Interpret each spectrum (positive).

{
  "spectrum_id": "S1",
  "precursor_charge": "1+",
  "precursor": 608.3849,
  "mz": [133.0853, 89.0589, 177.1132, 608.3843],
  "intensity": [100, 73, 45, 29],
  "ion": ["C6H13O3+ from *CCOCCOCCO", "C4H9O2+ from *CCOCCO", "", "C26H58NO14+ precursor"]
}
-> [M+NH4]+ of C26H54O14: HO-PEG13-OH, OCCOCCOCCOCCOCCOCCOCCOCCOCCOCCOCCOCCOCCO. Class: Organooxygen compounds. Estimated probability 0.95. Retention time: 3.9 min.
Structure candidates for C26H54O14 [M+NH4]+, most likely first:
- 0.95 HO-PEG13-OH, OCCOCCOCCOCCOCCOCCOCCOCCOCCOCCOCCOCCOCCO
- 0.05 other

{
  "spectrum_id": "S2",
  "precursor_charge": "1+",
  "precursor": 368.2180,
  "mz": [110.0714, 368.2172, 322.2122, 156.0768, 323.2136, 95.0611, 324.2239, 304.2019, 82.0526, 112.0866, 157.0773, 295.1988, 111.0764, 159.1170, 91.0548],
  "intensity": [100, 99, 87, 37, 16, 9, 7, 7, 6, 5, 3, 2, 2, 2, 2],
  "ion": ["C5H8N3+", "C18H30N3O5+ precursor", "C17H28N3O3+ loss of CH2O2", "C6H10N3O2+", "", "C5H7N2+", "", "C17H26N3O2+ loss of CH2O2 + H2O", "", "C5H10N3+", "", "", "", "", ""]
}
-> C18H30N3O5+; most likely C18H29N3O5 as [M+H]+. No structure assigned. Estimated probability 0.92. Retention time: 3.2 min.
Structure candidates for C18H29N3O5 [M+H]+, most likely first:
- 0.21 O=C(O)CCCCCCCCCCC(=O)NC(Cc1cnc[nH]1)C(=O)O (in silico)
- 0.79 other

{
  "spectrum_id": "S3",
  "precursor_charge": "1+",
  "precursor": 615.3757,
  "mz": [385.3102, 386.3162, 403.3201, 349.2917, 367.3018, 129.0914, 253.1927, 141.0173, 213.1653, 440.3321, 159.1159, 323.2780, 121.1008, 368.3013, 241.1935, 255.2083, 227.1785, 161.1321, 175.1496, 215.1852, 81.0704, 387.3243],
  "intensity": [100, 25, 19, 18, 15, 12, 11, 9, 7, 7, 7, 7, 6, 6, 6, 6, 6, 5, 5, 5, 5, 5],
  "ion": ["C26H41O2+", "", "C26H43O3+", "", "", "C7H13O2+", "", "C6H5O4+", "", "", "C12H15+", "", "C9H13+", "", "", "", "C17H23+", "C12H17+", "", "", "C6H9+", "C26H43O2+"]
}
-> C32H55O11+; most likely C32H54O11 as [M+H]+. No structure assigned. Class: Steroids and steroid derivatives. Estimated probability 0.92. Retention time: 5.2 min.

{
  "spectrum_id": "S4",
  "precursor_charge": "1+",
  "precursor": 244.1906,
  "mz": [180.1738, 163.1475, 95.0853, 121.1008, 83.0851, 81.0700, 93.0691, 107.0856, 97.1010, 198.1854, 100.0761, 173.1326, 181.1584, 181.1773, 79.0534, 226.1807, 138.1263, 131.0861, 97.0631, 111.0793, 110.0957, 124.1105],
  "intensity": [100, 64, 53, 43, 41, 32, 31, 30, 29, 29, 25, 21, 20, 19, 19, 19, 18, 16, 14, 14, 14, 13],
  "ion": ["C12H22N+ loss of CH2O2 + H2O", "C12H19+ loss of CH7NO3", "C7H11+", "C9H13+", "C6H11+", "C6H9+", "C7H9+", "C8H11+", "C7H13+", "C12H24NO+ loss of CH2O2", "C5H10NO+", "C13H17+ loss of H9NO3", "C12H21O+ loss of CH5NO2", "", "C6H7+", "C13H24NO2+ loss of H2O", "", "C10H11+", "", "C7H11O+", "C7H12N+", ""]
}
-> Composition C13H26NO3+; not identified further. Class: Fatty Acyls. Estimated probability 1.00. Retention time: 5.1 min.

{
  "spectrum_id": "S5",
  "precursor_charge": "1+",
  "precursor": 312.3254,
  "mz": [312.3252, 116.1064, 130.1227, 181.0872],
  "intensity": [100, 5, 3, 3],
  "ion": ["C20H42NO+ precursor", "C6H14NO+", "C7H16NO+", ""]
}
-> Composition C20H42NO+; not identified further. Estimated probability 0.95. Retention time: 9.5 min.
Structure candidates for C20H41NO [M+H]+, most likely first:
- 0.12 2,6-dimethyl-4-tetradecylmorpholine, CCCCCCCCCCCCCCN1CC(C)OC(C)C1
- 0.04 Icosanamide, CCCCCCCCCCCCCCCCCCCC(N)=O
- 0.04 N-tetradecylhexanamide, CCCCCCCCCCCCCCNC(=O)CCCCC
- 0.80 other

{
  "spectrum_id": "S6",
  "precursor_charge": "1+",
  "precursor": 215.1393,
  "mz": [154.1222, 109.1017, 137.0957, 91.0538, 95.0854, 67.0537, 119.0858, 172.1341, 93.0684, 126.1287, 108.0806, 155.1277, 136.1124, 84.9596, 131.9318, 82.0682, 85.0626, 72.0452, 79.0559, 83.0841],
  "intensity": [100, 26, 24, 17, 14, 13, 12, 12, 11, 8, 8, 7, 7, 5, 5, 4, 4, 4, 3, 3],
  "ion": ["C9H16NO+ loss of CH3NO2", "C8H13+", "C9H13O+ loss of CH6N2O2", "C7H7+", "C7H11+", "C5H7+", "C9H11+ loss of CH8N2O3", "", "", "", "C7H10N+", "", "C9H14N+ loss of CH5NO3", "", "", "", "", "", "", ""]
}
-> C10H19N2O3+; most likely C10H18N2O3 as [M+H]+. No structure assigned. Estimated probability 0.91. Retention time: 3.5 min.
Structure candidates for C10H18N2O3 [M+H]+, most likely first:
- 0.37 Dethiobiotin, CC1NC(=O)NC1CCCCCC(=O)O
- 0.04 2-[1-[(carbamoylamino)methyl]cyclohexyl]acetic acid, NC(=O)NCC1(CC(=O)O)CCCCC1
- 0.59 other

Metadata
Organism or sample type: Homo sapiens
MS platform: maXis
Preparation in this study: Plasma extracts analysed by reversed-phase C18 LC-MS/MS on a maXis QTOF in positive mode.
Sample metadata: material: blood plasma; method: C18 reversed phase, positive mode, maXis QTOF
Study: ONR - Human-Plasma - QTOF
Repository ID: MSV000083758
